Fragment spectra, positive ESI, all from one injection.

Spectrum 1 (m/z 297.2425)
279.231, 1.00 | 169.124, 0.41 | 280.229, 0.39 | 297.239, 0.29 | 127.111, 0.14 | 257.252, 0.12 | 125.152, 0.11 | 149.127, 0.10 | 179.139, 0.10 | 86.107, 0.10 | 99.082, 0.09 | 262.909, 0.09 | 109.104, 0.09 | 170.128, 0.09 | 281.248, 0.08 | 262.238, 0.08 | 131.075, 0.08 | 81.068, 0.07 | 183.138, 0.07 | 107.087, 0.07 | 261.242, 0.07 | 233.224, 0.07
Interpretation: The ion is C18H33O3+. tR 6.3 min.
Assigned peaks: 297.239 = C18H33O3+ precursor; 279.231 = C18H31O2+ loss of H2O; 183.138 = C11H19O2+ loss of C7H14O; 127.111 = C8H15O+ loss of C10H18O2

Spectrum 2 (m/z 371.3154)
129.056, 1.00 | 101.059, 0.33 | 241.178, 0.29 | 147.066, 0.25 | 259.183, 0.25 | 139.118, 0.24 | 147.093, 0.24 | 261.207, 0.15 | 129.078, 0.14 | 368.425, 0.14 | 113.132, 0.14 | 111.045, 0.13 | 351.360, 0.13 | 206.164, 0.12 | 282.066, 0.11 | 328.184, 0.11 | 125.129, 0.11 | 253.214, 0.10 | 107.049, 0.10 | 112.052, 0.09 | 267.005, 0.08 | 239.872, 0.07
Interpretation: The ion is C22H43O4+. tR 8.2 min.
Assigned peaks: 261.207 = C14H29O4+ loss of C8H14; 147.066 = C6H11O4+; 129.056 = C6H9O3+; 113.132 = C8H17+; 111.045 = C6H7O2+; 107.049 = C7H7O+; 101.059 = C5H9O2+

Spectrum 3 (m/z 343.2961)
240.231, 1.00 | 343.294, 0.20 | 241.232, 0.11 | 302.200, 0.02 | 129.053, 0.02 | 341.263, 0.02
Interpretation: The ion is C19H39N2O3+. Likely class: Carboxylic acids and derivatives. tR 4.7 min.
Assigned peaks: 343.294 = C19H39N2O3+ precursor; 240.231 = C15H30NO+ loss of C4H9NO2

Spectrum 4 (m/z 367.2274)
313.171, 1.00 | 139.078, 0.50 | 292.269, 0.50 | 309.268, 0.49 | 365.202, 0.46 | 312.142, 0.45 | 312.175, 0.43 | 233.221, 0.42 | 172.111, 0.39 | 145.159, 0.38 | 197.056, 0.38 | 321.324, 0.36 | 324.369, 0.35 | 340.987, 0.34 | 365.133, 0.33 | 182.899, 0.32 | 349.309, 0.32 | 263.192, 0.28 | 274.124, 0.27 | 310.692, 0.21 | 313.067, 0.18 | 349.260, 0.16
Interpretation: Unassigned. tR 7.0 min.

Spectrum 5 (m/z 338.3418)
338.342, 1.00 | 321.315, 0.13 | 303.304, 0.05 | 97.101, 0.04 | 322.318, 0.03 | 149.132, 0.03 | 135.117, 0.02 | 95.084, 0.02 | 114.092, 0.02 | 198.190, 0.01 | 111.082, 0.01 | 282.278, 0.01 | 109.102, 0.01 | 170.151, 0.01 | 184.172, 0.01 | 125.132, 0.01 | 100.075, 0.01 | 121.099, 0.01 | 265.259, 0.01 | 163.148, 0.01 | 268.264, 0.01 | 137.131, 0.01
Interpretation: C22H44NO+; most likely C22H43NO as [M+H]+. No structure assigned. Likely class: Fatty Acyls. tR 8.2 min.
Assigned peaks: 338.342 = C22H44NO+ precursor; 321.315 = C22H41O+ loss of NH3; 303.304 = C22H39+ loss of H2O + NH3; 282.278 = C18H36NO+ loss of C4H8; 268.264 = C17H34NO+ loss of C5H10; 163.148 = C12H19+ loss of C10H25NO; 149.132 = C11H17+ loss of C11H27NO; 135.117 = C10H15+; 125.132 = C9H17+; 114.092 = C6H12NO+; 109.102 = C8H13+; 100.075 = C5H10NO+; 97.101 = C7H13+

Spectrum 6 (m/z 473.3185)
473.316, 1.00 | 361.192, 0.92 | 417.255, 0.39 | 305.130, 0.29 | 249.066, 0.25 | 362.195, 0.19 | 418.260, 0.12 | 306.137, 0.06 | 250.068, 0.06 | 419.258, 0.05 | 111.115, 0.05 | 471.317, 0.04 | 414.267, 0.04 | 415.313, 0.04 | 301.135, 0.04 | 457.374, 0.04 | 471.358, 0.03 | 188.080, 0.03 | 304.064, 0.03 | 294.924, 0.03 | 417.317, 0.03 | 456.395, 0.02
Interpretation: C29H46O3P+; most likely C29H45O3P as [M+H]+. No structure assigned. Likely class: Benzene and substituted derivatives. tR 8.3 min.
Assigned peaks: 473.316 = C29H46O3P+ precursor; 417.255 = C25H38O3P+ loss of C4H8; 361.192 = C21H30O3P+ loss of C8H16; 305.130 = C17H22O3P+ loss of C12H24; 249.066 = C13H14O3P+
Candidates for C29H45O3P [M+H]+, with the chance of each: CC(C)(C)c1ccc(OP(C)(=O)Oc2ccc(C(C)(C)C)cc2C(C)(C)C)c(C(C)(C)C)c1 25%; bis(2,4-ditert-butylphenyl) methyl phosphite, COP(Oc1ccc(C(C)(C)C)cc1C(C)(C)C)Oc1ccc(C(C)(C)C)cc1C(C)(C)C 14%; Cc1cc(C(C)(C)C)c(OP(O)Oc2ccc(C(C)(C)C)cc2C(C)(C)C)c(C(C)(C)C)c1 11%; none of these 50%

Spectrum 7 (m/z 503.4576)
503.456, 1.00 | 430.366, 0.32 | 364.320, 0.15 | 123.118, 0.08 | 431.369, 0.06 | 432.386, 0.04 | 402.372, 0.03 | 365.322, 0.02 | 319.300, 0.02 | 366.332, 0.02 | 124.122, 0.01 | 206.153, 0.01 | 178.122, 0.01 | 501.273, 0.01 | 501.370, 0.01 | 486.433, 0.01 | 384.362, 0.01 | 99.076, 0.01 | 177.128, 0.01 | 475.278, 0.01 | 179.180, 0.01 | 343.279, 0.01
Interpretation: Formula C32H58N2O2 ([M+H]+), rings plus double bonds: 5. No structure assigned. tR 7.2 min.
Assigned peaks: 503.456 = C32H59N2O2+ precursor; 432.386 = C28H50NO2+ loss of C4H9N; 430.366 = C28H48NO2+ loss of C4H11N; 402.372 = C27H48NO+ loss of C5H11NO; 364.320 = C23H42NO2+ loss of C9H17N; 319.300 = C22H39O+ loss of C10H20N2O; 123.118 = C9H15+

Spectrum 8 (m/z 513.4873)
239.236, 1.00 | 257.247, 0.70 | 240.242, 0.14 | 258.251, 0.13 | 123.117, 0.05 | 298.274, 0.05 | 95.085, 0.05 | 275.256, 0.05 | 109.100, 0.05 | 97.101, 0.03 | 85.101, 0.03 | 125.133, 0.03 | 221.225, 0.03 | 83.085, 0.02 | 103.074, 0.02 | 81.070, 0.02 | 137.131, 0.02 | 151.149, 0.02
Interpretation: The ion is C32H65O4+. Likely class: Fatty Acyls. tR 7.5 min.
Assigned peaks: 257.247 = C16H33O2+; 239.236 = C16H31O+; 123.117 = C9H15+; 95.085 = C7H11+

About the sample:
Sample origin: Homo sapiens
Instrument: maXis
Dentition stage: Mixed
Clinical group: healthy, caries free
Material: saliva
Extract: methanol-water (4:1)
Method: C18 reverse phase, ESI positive, maXis
Project: Children Saliva
Accession: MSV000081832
